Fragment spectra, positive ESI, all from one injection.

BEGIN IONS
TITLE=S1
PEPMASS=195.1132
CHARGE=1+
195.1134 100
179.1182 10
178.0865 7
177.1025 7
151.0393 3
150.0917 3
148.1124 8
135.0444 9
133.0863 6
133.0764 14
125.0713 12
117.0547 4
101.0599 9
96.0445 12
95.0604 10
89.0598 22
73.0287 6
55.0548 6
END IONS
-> Composition C10H15N2O2+; not identified further. Confidence 0.98. Retention time: 46 s.
Peak formulas, by exact mass: 195.1134 C10H15N2O2+ (precursor) | 178.0865 C10H12NO2+ | 177.1025 C10H13N2O+ | 150.0917 C9H12NO+ | 135.0444 C8H7O2+ | 133.0764 C8H9N2+ | 125.0713 C6H9N2O+ | 101.0599 C5H9O2+ | 96.0445 C5H6NO+ | 95.0604 C5H7N2+ | 73.0287 C3H5O2+ | 55.0548 C4H7+

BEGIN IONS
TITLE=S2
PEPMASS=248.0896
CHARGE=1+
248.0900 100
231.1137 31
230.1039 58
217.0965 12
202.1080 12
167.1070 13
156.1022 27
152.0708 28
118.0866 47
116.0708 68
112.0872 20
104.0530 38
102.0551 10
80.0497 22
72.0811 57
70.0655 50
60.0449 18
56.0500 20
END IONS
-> Composition C11H15NNaO4+; not identified further. Another ion of the same compound would help confirm this. Confidence 0.91. Retention time: 53 s.
Peak formulas, by exact mass: 248.0900 C11H15NNaO4+ (precursor) | 167.1070 C10H15O2+ | 156.1022 C8H14NO2+ | 152.0708 C8H10NO2+ | 118.0866 C5H12NO2+ | 116.0708 C5H10NO2+ | 102.0551 C4H8NO2+ | 80.0497 C5H6N+ | 72.0811 C4H10N+ | 70.0655 C4H8N+ | 60.0449 C2H6NO+ | 56.0500 C3H6N+

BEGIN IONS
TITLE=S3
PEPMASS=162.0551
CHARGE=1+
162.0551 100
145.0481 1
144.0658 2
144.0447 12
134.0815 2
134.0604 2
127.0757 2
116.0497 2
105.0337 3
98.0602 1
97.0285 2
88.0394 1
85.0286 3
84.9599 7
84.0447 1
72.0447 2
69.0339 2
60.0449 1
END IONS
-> Composition C9H8NO2+; not identified further. Confidence 0.99. Retention time: 50 s.
Peak formulas, by exact mass: 162.0551 C9H8NO2+ (precursor) | 144.0447 C9H6NO+ | 134.0604 C8H8NO+ | 116.0497 C8H6N+ | 105.0337 C7H5O+ | 97.0285 C5H5O2+ | 85.0286 C4H5O2+ | 69.0339 C4H5O+

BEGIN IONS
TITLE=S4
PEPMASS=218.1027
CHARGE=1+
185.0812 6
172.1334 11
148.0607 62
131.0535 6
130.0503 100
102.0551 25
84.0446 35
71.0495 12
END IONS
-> C9H16NO5+; most likely C9H15NO5 as [M+H]+. No structure assigned. Confidence 0.97. Retention time: 47 s.
Peak formulas, by exact mass: 148.0607 C5H10NO4+ | 130.0503 C5H8NO3+ | 102.0551 C4H8NO2+ | 84.0446 C4H6NO+ | 71.0495 C4H7O+
Possible structures for C9H15NO5 [M+H]+ (probability): 2-(butanoylamino)pentanedioic acid, CCCC(=O)NC(CCC(=O)O)C(=O)O, p=0.43 | other, p=0.57

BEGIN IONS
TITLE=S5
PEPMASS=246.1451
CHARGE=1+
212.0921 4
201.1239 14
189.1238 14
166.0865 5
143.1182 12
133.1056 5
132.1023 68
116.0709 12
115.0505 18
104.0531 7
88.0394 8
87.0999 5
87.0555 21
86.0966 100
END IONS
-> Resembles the [M+H]+ spectrum of aspartylleucine (CC(C)CC(NC(=O)C(N)CC(=O)O)C(=O)O, m/z 247.1288); the precursor differs by +HN -O. Formula C10H19N3O4, [M+H]+. Most simply O replaced by NH (such as acid to amide), position undetermined. The link is tentative. Retention time: 47 s.
Peak formulas, by exact mass: 201.1239 C9H17N2O3+ | 189.1238 C8H17N2O3+ | 166.0865 C9H12NO2+ | 143.1182 C7H15N2O+ | 132.1023 C6H14NO2+ | 116.0709 C5H10NO2+ | 115.0505 C4H7N2O2+ | 88.0394 C3H6NO2+ | 87.0555 C3H7N2O+ | 86.0966 C5H12N+

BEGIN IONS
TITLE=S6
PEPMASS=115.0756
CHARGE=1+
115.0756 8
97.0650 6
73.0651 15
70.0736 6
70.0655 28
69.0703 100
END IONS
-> Putatively Gamma-Caprolactone (C6H10O2, [M+H]+): CCC1CCC(=O)O1. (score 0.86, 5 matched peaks). Retention time: 52 s.
Peak formulas, by exact mass: 115.0756 C6H11O2+ (precursor) | 97.0650 C6H9O+ | 73.0651 C4H9O+ | 69.0703 C5H9+

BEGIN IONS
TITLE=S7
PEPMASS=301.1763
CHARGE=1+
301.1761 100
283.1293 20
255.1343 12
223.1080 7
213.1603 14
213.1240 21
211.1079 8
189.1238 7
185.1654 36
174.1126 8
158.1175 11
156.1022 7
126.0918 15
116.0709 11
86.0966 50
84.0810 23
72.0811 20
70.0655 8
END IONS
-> Composition C14H25N2O5+; not identified further. Confidence 0.99. Retention time: 50 s.
Peak formulas, by exact mass: 301.1761 C14H25N2O5+ (precursor) | 255.1343 C12H19N2O4+ | 223.1080 C11H15N2O3+ | 213.1603 C11H21N2O2+ | 213.1240 C10H17N2O3+ | 211.1079 C10H15N2O3+ | 189.1238 C8H17N2O3+ | 185.1654 C10H21N2O+ | 174.1126 C8H16NO3+ | 158.1175 C8H16NO2+ | 156.1022 C8H14NO2+ | 126.0918 C7H12NO+ | 116.0709 C5H10NO2+ | 86.0966 C5H12N+ | 84.0810 C5H10N+ | 72.0811 C4H10N+ | 70.0655 C4H8N+

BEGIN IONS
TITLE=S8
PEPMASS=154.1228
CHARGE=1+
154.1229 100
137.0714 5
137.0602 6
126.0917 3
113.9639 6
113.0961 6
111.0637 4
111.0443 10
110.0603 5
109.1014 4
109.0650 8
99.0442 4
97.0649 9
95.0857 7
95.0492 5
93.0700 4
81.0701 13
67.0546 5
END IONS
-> Composition C9H16NO+; not identified further. Confidence 0.94. Retention time: 47 s.
Peak formulas, by exact mass: 154.1229 C9H16NO+ (precursor) | 126.0917 C7H12NO+ | 113.0961 C7H13O+ | 110.0603 C6H8NO+ | 109.1014 C8H13+ | 109.0650 C7H9O+ | 97.0649 C6H9O+ | 95.0857 C7H11+ | 95.0492 C6H7O+ | 93.0700 C7H9+ | 81.0701 C6H9+ | 67.0546 C5H7+

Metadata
Sample origin: Homo sapiens
MS platform: Q Exactive
Study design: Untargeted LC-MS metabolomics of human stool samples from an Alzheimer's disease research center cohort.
Material: stool
Dataset: U19 Stanford ADRC Samples
Keywords: metabolomics, stool samples
